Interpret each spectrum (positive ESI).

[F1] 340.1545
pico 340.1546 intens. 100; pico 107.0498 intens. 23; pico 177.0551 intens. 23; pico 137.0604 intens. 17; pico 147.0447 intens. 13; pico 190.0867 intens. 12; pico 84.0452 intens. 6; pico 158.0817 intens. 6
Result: Best ion formula, uncertain: C20H22NO4+. RT = 3.1 min.
Fragment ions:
  84.0452: C4H6NO+
  107.0498: C7H7O+
  137.0604: C8H9O2+
  147.0447: C9H7O2+
  158.0817: C7H12NO3+
  177.0551: C10H9O3+
  190.0867: C11H12NO2+
  340.1546: C20H22NO4+ (precursor)

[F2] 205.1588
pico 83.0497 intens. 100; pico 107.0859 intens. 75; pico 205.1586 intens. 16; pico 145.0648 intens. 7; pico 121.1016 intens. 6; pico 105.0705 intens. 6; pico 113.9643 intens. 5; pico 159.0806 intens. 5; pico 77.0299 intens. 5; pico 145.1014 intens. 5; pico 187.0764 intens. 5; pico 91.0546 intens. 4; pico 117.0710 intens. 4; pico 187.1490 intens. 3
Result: Composition C14H21O+; not identified further. RT = 2.9 min.
Fragment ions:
  83.0497: C5H7O+
  105.0705: C8H9+
  107.0859: C8H11+ loss of C6H10O
  121.1016: C9H13+ loss of C5H8O
  145.1014: C11H13+ loss of C3H8O
  205.1586: C14H21O+ (precursor)

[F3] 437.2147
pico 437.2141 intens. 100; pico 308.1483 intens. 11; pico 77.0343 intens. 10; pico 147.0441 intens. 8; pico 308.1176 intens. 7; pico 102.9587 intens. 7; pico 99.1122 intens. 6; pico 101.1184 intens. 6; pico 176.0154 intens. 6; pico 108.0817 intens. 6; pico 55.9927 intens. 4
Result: Unknown. RT = 3.2 min

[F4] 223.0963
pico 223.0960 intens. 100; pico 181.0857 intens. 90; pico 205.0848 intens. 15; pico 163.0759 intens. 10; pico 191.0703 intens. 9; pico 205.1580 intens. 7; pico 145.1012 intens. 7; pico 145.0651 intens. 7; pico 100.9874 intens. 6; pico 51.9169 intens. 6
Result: Composition C12H15O4+; not identified further. RT = 3.1 min.
Fragment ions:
  100.9874: C3HO4+
  145.0651: C10H9O+ loss of C2H6O3
  145.1012: C11H13+ loss of CH2O4
  163.0759: C10H11O2+ loss of C2H4O2
  181.0857: C10H13O3+ loss of C2H2O
  191.0703: C11H11O3+ loss of CH4O
  223.0960: C12H15O4+ (precursor)
Candidates, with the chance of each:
  Chenopodolan F, COC1=C(C)OC2OC(C)=CC(C(C)=O)=C12 as [M+H]+ 0.15
  CMPF, CCCc1oc(CCC(=O)O)c(C(=O)O)c1C as [M+H-H2O]+ 0.05
  something else 0.80

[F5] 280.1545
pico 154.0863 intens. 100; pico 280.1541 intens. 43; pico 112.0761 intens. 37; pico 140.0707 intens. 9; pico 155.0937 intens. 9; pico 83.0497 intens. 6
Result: Composition C15H22NO4+; not identified further. RT = 3.0 min.
Fragment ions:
  83.0497: C5H7O+
  112.0761: C6H10NO+
  140.0707: C7H10NO2+
  154.0863: C8H12NO2+
  280.1541: C15H22NO4+ (precursor)

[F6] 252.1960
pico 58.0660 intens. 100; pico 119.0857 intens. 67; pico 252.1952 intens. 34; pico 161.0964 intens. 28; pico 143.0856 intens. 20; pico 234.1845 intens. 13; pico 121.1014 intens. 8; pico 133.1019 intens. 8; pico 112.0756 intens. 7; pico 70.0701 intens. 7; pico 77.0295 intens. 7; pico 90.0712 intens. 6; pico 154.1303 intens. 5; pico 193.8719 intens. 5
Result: Composition C15H26NO2+; not identified further. RT = 2.5 min.
Fragment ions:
  58.0660: C3H8N+
  112.0756: C6H10NO+
  119.0857: C9H11+
  121.1014: C9H13+
  133.1019: C10H13+
  252.1952: C15H26NO2+ (precursor)

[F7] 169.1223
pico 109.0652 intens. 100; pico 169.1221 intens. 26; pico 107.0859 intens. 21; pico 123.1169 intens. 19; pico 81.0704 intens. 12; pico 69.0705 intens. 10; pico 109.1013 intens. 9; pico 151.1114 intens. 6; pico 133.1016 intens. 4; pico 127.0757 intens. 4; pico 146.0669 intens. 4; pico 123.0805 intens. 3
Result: Composition C10H17O2+; not identified further. RT = 2.9 min.
Fragment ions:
  69.0705: C5H9+
  81.0704: C6H9+ loss of C4H8O2
  107.0859: C8H11+ loss of C2H6O2
  109.0652: C7H9O+ loss of C3H8O
  109.1013: C8H13+ loss of C2H4O2
  123.1169: C9H15+ loss of CH2O2
  133.1016: C10H13+ loss of 2 H2O
  151.1114: C10H15O+ loss of H2O
  169.1221: C10H17O2+ (precursor)

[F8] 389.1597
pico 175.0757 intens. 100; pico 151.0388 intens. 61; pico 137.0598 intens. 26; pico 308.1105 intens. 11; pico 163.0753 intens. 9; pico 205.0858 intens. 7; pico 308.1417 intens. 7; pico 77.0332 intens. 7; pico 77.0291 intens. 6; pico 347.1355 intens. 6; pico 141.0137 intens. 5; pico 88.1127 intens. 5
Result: Best ion formula, uncertain: C21H25O7+. RT = 3.2 min.
Fragment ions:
  137.0598: C8H9O2+
  151.0388: C8H7O3+
  163.0753: C10H11O2+
  175.0757: C11H11O2+
  205.0858: C12H13O3+
Candidates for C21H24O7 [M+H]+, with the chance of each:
  COc1cc(C(=O)CC2CC(O)CC(c3ccc(O)c(OC)c3)O2)ccc1O 0.08
  COc1cc(C2c3cc4c(cc3OC(C)(O)C2C)OCO4)cc(OC)c1OC 0.07
  COc1cc(C2OC(C)(C)OCC2Oc2ccc(C=O)cc2OC)ccc1O 0.04
  something else 0.81

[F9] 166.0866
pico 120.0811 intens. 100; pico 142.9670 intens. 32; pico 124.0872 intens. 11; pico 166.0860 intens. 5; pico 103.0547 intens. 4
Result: Composition C9H12NO2+; not identified further. RT = 0.5 min.
Fragment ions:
  120.0811: C8H10N+ loss of CH2O2
  166.0860: C9H12NO2+ (precursor)

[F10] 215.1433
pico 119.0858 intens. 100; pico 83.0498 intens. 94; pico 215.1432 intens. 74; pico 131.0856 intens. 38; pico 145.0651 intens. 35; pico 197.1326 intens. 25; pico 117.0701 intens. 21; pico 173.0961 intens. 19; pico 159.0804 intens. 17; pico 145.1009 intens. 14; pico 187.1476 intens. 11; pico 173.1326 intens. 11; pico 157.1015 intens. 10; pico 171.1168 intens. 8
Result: Composition C15H19O+; not identified further. RT = 3.0 min.
Fragment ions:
  83.0498: C5H7O+
  117.0701: C9H9+ loss of C6H10O
  119.0858: C9H11+ loss of C6H8O
  131.0856: C10H11+ loss of C5H8O
  145.0651: C10H9O+ loss of C5H10
  145.1009: C11H13+ loss of C4H6O
  157.1015: C12H13+ loss of C3H6O
  159.0804: C11H11O+ loss of C4H8
  171.1168: C13H15+ loss of C2H4O
  173.0961: C12H13O+ loss of C3H6
  173.1326: C13H17+ loss of C2H2O
  187.1476: C14H19+ loss of CO
  197.1326: C15H17+ loss of H2O
  215.1432: C15H19O+ (precursor)

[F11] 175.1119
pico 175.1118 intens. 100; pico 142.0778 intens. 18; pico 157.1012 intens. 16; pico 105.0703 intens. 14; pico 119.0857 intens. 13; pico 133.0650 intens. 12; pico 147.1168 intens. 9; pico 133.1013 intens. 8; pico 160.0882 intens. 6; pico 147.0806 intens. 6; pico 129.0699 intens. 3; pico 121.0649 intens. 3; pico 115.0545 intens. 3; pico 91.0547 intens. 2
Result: Composition C12H15O+; not identified further. RT = 3.1 min.
Fragment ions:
  91.0547: C7H7+ loss of C5H8O
  105.0703: C8H9+ loss of C4H6O
  115.0545: C9H7+ loss of C3H8O
  119.0857: C9H11+ loss of C3H4O
  121.0649: C8H9O+ loss of C4H6
  129.0699: C10H9+ loss of C2H6O
  133.0650: C9H9O+ loss of C3H6
  133.1013: C10H13+ loss of C2H2O
  142.0778: C11H10+•
  147.0806: C10H11O+ loss of C2H4
  147.1168: C11H15+ loss of CO
  157.1012: C12H13+ loss of H2O
  160.0882: C11H12O+•
  175.1118: C12H15O+ (precursor)

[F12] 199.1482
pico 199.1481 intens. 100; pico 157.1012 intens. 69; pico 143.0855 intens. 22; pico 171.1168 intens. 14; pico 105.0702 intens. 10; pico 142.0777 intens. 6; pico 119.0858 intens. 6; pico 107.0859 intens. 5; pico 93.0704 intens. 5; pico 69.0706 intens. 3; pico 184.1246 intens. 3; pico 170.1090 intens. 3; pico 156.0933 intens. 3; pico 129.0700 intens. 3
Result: Composition C15H19+; not identified further. RT = 3.1 min.
Fragment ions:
  69.0706: C5H9+
  93.0704: C7H9+
  105.0702: C8H9+ loss of C7H10
  107.0859: C8H11+ loss of C7H8
  119.0858: C9H11+ loss of C6H8
  143.0855: C11H11+ loss of C4H8
  157.1012: C12H13+ loss of C3H6
  171.1168: C13H15+ loss of C2H4
  199.1481: C15H19+ (precursor)

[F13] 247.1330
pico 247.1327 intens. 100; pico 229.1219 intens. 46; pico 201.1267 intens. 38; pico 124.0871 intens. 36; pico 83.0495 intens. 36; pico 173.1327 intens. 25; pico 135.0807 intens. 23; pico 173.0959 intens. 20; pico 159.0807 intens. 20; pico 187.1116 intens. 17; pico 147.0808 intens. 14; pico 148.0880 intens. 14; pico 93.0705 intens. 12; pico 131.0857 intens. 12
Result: Composition C15H19O3+; not identified further. RT = 2.7 min.
Fragment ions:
  83.0495: C5H7O+
  93.0705: C7H9+
  131.0857: C10H11+
  135.0807: C9H11O+
  147.0808: C10H11O+
  148.0880: C10H12O+•
  159.0807: C11H11O+ loss of C4H8O2
  173.0959: C12H13O+ loss of C3H6O2
  173.1327: C13H17+ loss of C2H2O3
  187.1116: C13H15O+ loss of C2H4O2
  229.1219: C15H17O2+ loss of H2O
  247.1327: C15H19O3+ (precursor)

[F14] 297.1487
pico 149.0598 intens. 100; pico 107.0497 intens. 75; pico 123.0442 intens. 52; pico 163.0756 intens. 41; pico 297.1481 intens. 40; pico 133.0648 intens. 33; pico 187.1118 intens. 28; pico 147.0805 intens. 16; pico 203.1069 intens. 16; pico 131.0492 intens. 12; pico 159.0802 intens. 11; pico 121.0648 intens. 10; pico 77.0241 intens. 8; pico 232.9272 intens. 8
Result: Composition C19H21O3+; not identified further. RT = 3.0 min.
Fragment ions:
  77.0241: C2H5O3+
  107.0497: C7H7O+
  121.0648: C8H9O+
  123.0442: C7H7O2+
  131.0492: C9H7O+
  133.0648: C9H9O+
  147.0805: C10H11O+
  149.0598: C9H9O2+
  159.0802: C11H11O+
  163.0756: C10H11O2+
  187.1118: C13H15O+
  203.1069: C13H15O2+ loss of C6H6O
  297.1481: C19H21O3+ (precursor)

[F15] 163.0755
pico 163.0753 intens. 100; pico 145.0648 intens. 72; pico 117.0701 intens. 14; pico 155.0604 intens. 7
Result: Ion C10H11O2+, likely [M+H]+ of C10H10O2; structure open. RT = 2.9 min.
Fragment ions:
  117.0701: C9H9+ loss of CH2O2
  145.0648: C10H9O+ loss of H2O
  163.0753: C10H11O2+ (precursor)

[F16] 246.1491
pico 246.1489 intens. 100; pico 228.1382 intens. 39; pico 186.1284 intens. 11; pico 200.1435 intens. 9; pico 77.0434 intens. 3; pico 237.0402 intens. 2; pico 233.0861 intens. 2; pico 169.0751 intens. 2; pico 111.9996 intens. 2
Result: Composition C15H20NO2+; not identified further. RT = 2.5 min.
Fragment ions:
  186.1284: C13H16N+ loss of C2H4O2
  200.1435: C14H18N+ loss of CH2O2
  228.1382: C15H18NO+ loss of H2O
  246.1489: C15H20NO2+ (precursor)

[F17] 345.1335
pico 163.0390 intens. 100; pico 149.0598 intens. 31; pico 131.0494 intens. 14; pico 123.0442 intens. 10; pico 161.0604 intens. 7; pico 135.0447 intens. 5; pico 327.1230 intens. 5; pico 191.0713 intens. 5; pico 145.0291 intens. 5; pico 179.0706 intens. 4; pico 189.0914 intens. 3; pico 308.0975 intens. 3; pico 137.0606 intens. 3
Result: Ion C19H21O6+, likely [M+H]+ of C19H20O6; structure open. RT = 3.0 min.
Fragment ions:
  123.0442: C7H7O2+
  131.0494: C9H7O+
  135.0447: C8H7O2+
  145.0291: C9H5O2+
  149.0598: C9H9O2+
  161.0604: C10H9O2+
  163.0390: C9H7O3+
  179.0706: C10H11O3+
  191.0713: C11H11O3+
  327.1230: C19H19O5+ loss of H2O
Candidates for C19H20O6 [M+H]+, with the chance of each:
  1,7-bis(3,4-dihydroxyphenyl)-5-hydroxyhept-1-en-3-one, O=C(C=Cc1ccc(O)c(O)c1)CC(O)CCc1ccc(O)c(O)c1 (in silico) 0.18
  something else 0.82

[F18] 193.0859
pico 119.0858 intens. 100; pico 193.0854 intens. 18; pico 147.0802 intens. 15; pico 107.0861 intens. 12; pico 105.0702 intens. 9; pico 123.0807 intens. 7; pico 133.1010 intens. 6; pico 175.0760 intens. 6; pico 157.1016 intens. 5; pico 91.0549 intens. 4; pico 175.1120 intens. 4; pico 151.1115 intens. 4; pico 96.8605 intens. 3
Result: Composition C11H13O3+; not identified further. RT = 2.5 min.
Fragment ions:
  91.0549: C7H7+
  105.0702: C8H9+ loss of C3H4O3
  107.0861: C8H11+ loss of C3H2O3
  119.0858: C9H11+ loss of C2H2O3
  123.0807: C8H11O+ loss of C3H2O2
  147.0802: C10H11O+ loss of CH2O2
  175.0760: C11H11O2+ loss of H2O
  193.0854: C11H13O3+ (precursor)

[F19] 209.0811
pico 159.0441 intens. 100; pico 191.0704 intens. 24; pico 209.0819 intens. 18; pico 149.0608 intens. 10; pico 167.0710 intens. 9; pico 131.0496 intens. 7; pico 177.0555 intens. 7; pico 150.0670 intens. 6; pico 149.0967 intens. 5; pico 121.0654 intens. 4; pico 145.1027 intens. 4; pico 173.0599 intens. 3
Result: Composition C11H13O4+; not identified further. RT = 2.7 min.
Fragment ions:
  131.0496: C9H7O+ loss of C2H6O3
  149.0608: C9H9O2+ loss of C2H4O2
  159.0441: C10H7O2+ loss of CH6O2
  167.0710: C9H11O3+ loss of C2H2O
  177.0555: C10H9O3+ loss of CH4O
  191.0704: C11H11O3+ loss of H2O
  209.0819: C11H13O4+ (precursor)

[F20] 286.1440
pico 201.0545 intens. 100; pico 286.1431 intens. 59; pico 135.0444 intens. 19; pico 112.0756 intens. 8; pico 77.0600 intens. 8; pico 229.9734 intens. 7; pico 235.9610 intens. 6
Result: Composition C17H20NO3+; not identified further. Likely class: Benzodioxoles. RT = 1.3 min.
Fragment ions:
  77.0600: C3H9O2+
  112.0756: C6H10NO+
  135.0444: C8H7O2+
  201.0545: C12H9O3+ loss of C5H11N
  286.1431: C17H20NO3+ (precursor)

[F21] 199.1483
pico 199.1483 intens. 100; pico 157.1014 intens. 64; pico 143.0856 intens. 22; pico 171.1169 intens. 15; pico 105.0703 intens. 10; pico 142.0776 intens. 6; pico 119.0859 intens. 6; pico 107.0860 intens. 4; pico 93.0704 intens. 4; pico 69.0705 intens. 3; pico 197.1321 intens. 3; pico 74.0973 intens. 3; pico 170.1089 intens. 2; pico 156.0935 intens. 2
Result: Composition C15H19+; not identified further. RT = 2.4 min.
Fragment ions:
  69.0705: C5H9+
  93.0704: C7H9+
  105.0703: C8H9+ loss of C7H10
  107.0860: C8H11+ loss of C7H8
  119.0859: C9H11+ loss of C6H8
  142.0776: C11H10+•
  143.0856: C11H11+ loss of C4H8
  157.1014: C12H13+ loss of C3H6
  171.1169: C13H15+ loss of C2H4
  199.1483: C15H19+ (precursor)

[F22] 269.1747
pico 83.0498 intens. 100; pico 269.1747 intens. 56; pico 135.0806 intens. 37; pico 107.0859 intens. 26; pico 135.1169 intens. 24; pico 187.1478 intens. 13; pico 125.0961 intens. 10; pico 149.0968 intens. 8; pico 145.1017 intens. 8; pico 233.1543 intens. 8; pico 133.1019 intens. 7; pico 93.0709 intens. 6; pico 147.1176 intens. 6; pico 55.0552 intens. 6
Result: Composition C15H25O4+; not identified further. RT = 3.2 min.
Fragment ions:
  55.0552: C4H7+
  83.0498: C5H7O+
  93.0709: C7H9+
  107.0859: C8H11+
  125.0961: C8H13O+
  133.1019: C10H13+
  135.0806: C9H11O+
  135.1169: C10H15+
  145.1017: C11H13+
  147.1176: C11H15+
  149.0968: C10H13O+
  187.1478: C14H19+ loss of CH6O4
  233.1543: C15H21O2+ loss of 2 H2O
  269.1747: C15H25O4+ (precursor)

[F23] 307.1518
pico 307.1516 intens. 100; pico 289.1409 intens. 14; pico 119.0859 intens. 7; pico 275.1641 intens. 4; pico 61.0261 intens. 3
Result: Composition C15H24NaO5+; not identified further. RT = 3.1 min.
Fragment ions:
  119.0859: C9H11+
  289.1409: C15H22NaO4+ loss of H2O
  307.1516: C15H24NaO5+ (precursor)

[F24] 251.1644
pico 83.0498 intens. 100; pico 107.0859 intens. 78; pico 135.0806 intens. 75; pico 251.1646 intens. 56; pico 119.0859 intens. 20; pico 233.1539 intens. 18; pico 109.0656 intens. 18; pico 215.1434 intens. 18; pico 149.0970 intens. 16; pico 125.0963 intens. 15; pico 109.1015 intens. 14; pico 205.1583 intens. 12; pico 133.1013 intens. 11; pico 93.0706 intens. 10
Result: Composition C15H23O3+; not identified further. RT = 3.0 min.
Fragment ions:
  83.0498: C5H7O+
  93.0706: C7H9+
  107.0859: C8H11+
  109.0656: C7H9O+
  109.1015: C8H13+
  119.0859: C9H11+
  125.0963: C8H13O+
  133.1013: C10H13+
  135.0806: C9H11O+
  149.0970: C10H13O+
  205.1583: C14H21O+ loss of CH2O2
  215.1434: C15H19O+ loss of 2 H2O
  233.1539: C15H21O2+ loss of H2O
  251.1646: C15H23O3+ (precursor)

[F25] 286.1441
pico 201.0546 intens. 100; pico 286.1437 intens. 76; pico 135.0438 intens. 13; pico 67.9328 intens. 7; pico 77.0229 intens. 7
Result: Composition C17H20NO3+; not identified further. Likely class: Benzodioxoles. RT = 2.8 min.
Fragment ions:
  77.0229: C2H5O3+
  135.0438: C8H7O2+
  201.0546: C12H9O3+ loss of C5H11N
  286.1437: C17H20NO3+ (precursor)

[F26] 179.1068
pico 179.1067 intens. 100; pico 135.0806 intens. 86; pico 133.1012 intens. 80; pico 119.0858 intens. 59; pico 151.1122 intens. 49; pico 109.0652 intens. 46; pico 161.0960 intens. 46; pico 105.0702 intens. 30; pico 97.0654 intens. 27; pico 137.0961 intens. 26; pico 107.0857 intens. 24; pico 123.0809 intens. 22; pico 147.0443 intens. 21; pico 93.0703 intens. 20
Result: Composition C11H15O2+; not identified further. RT = 2.8 min.
Fragment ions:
  93.0703: C7H9+ loss of C4H6O2
  97.0654: C6H9O+ loss of C5H6O
  105.0702: C8H9+ loss of C3H6O2
  107.0857: C8H11+ loss of C3H4O2
  109.0652: C7H9O+ loss of C4H6O
  119.0858: C9H11+ loss of C2H4O2
  123.0809: C8H11O+ loss of C3H4O
  133.1012: C10H13+ loss of CH2O2
  135.0806: C9H11O+ loss of C2H4O
  137.0961: C9H13O+ loss of C2H2O
  151.1122: C10H15O+ loss of CO
  161.0960: C11H13O+ loss of H2O
  179.1067: C11H15O2+ (precursor)

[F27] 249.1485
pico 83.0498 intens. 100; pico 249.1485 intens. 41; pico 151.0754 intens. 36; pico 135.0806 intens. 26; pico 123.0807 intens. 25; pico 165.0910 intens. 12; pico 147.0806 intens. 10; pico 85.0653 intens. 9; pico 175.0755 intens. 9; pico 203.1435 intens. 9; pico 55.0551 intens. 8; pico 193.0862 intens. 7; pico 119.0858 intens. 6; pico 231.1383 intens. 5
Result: Composition C15H21O3+; not identified further. RT = 3.2 min.
Fragment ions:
  55.0551: C4H7+
  83.0498: C5H7O+
  85.0653: C5H9O+
  119.0858: C9H11+
  123.0807: C8H11O+
  135.0806: C9H11O+
  147.0806: C10H11O+
  151.0754: C9H11O2+ loss of C6H10O
  165.0910: C10H13O2+ loss of C5H8O
  175.0755: C11H11O2+ loss of C4H10O
  193.0862: C11H13O3+ loss of C4H8
  203.1435: C14H19O+ loss of CH2O2
  231.1383: C15H19O2+ loss of H2O
  249.1485: C15H21O3+ (precursor)

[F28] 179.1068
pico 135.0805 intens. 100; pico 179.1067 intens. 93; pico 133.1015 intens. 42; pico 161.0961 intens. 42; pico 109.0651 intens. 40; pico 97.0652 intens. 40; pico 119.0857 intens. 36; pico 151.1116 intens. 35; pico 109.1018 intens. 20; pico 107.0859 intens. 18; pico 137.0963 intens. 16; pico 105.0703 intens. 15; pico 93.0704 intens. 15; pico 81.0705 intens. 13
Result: Composition C11H15O2+; not identified further. RT = 2.4 min.
Fragment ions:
  81.0705: C6H9+ loss of C5H6O2
  93.0704: C7H9+ loss of C4H6O2
  97.0652: C6H9O+ loss of C5H6O
  105.0703: C8H9+ loss of C3H6O2
  107.0859: C8H11+ loss of C3H4O2
  109.0651: C7H9O+ loss of C4H6O
  109.1018: C8H13+ loss of C3H2O2
  119.0857: C9H11+ loss of C2H4O2
  133.1015: C10H13+ loss of CH2O2
  135.0805: C9H11O+ loss of C2H4O
  137.0963: C9H13O+ loss of C2H2O
  151.1116: C10H15O+ loss of CO
  161.0961: C11H13O+ loss of H2O
  179.1067: C11H15O2+ (precursor)

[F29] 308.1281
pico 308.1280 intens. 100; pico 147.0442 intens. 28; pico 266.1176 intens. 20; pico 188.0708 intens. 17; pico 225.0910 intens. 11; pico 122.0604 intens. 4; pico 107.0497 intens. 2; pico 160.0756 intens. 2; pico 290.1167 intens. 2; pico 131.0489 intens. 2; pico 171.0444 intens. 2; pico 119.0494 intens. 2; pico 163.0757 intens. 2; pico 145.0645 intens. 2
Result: Ion C19H18NO3+, likely [M+H]+ of C19H17NO3; structure open. RT = 3.2 min.
Fragment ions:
  107.0497: C7H7O+
  119.0494: C8H7O+
  122.0604: C7H8NO+
  131.0489: C9H7O+
  145.0645: C10H9O+
  147.0442: C9H7O2+
  160.0756: C10H10NO+
  163.0757: C10H11O2+
  171.0444: C11H7O2+
  188.0708: C11H10NO2+
  225.0910: C15H13O2+ loss of C4H5NO
  266.1176: C17H16NO2+ loss of C2H2O
  308.1280: C19H18NO3+ (precursor)
Candidates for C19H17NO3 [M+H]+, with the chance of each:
  Nc1ccc(C=CC(=O)CC(=O)C=Cc2ccc(O)cc2)cc1 0.06
  Oc1ccc(C=CC2=NOC(C=Cc3ccc(O)cc3)C2)cc1 0.03
  NC(C=Cc1ccc(O)cc1)=CC(=O)C=Cc1ccc(O)cc1 (in silico) 0.03
  something else 0.88

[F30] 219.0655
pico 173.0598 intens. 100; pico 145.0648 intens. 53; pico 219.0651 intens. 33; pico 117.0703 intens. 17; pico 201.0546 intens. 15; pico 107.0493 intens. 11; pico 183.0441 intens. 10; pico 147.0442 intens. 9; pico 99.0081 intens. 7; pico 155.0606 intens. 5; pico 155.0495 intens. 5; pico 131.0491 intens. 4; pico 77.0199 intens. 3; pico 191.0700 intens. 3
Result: Ion C12H11O4+, likely [M+H]+ of C12H10O4; structure open. RT = 2.7 min.
Fragment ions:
  99.0081: C4H3O3+
  107.0493: C7H7O+
  117.0703: C9H9+
  131.0491: C9H7O+ loss of C3H4O3
  145.0648: C10H9O+ loss of C2H2O3
  147.0442: C9H7O2+ loss of C3H4O2
  155.0495: C11H7O+ loss of CH2O2 + H2O
  173.0598: C11H9O2+ loss of CH2O2
  183.0441: C12H7O2+ loss of 2 H2O
  201.0546: C12H9O3+ loss of H2O
  219.0651: C12H11O4+ (precursor)

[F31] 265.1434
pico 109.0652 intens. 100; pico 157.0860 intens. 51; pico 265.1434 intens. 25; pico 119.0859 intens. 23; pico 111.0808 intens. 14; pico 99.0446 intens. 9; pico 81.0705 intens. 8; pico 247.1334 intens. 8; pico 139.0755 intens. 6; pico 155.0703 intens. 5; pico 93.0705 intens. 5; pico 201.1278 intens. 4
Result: Composition C15H21O4+; not identified further. RT = 3.2 min.
Fragment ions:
  81.0705: C6H9+
  93.0705: C7H9+
  99.0446: C5H7O2+
  109.0652: C7H9O+
  111.0808: C7H11O+
  119.0859: C9H11+
  139.0755: C8H11O2+
  155.0703: C8H11O3+
  157.0860: C8H13O3+
  201.1278: C14H17O+ loss of CH2O2 + H2O
  247.1334: C15H19O3+ loss of H2O
  265.1434: C15H21O4+ (precursor)

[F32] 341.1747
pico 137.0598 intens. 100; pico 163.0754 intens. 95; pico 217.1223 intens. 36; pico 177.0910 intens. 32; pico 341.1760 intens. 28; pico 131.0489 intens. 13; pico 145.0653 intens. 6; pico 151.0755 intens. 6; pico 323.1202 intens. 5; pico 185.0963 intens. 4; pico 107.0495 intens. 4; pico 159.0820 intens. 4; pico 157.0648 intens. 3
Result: Level 3: related to the [M+H-2H2O]+ ion of Secoisolariciresinol, COc1cc(CC(CO)C(CO)Cc2ccc(O)c(OC)c2)ccc1O, with +CH2 (+14.0157 Da). 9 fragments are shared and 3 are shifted. That gives C21H25O4+. Treat the relationship as a lead only. RT = 3.1 min.
Fragment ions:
  107.0495: C7H7O+
  131.0489: C9H7O+
  137.0598: C8H9O2+
  145.0653: C10H9O+
  151.0755: C9H11O2+
  157.0648: C11H9O+
  163.0754: C10H11O2+
  177.0910: C11H13O2+
  185.0963: C13H13O+
  217.1223: C14H17O2+
  341.1760: C21H25O4+ (precursor)

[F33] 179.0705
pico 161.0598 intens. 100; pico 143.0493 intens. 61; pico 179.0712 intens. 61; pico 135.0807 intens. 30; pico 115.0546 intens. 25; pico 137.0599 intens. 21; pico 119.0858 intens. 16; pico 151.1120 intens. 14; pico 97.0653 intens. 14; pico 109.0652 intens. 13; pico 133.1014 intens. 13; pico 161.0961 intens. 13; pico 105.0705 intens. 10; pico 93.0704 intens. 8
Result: Ion C10H11O3+, likely [M+H]+ of C10H10O3; structure open. RT = 2.6 min.
Fragment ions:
  93.0704: C7H9+ loss of C3H2O3
  97.0653: C6H9O+ loss of C4H2O2
  105.0705: C8H9+ loss of C2H2O3
  109.0652: C7H9O+ loss of C3H2O2
  115.0546: C9H7+ loss of CH2O2 + H2O
  135.0807: C9H11O+ loss of CO2
  137.0599: C8H9O2+ loss of C2H2O
  143.0493: C10H7O+ loss of 2 H2O
  161.0598: C10H9O2+ loss of H2O
  179.0712: C10H11O3+ (precursor)
Candidates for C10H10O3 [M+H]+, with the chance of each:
  Osmundacetone, CC(=O)C=Cc1ccc(O)c(O)c1 0.08
  2-Oxo-4-phenylbutyric acid, O=C(O)C(=O)CCc1ccccc1 0.03
  something else 0.89

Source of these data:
Species named by the depositors: Homo sapiens
Instrument: Q Exactive
Study design: Pilot study of an anti-inflammatory diet in patients with active rheumatoid arthritis. Plasma and fecal samples were collected from each patient at three time points (T1, T2, T3) during the diet. Food items and blanks were also run.
Sample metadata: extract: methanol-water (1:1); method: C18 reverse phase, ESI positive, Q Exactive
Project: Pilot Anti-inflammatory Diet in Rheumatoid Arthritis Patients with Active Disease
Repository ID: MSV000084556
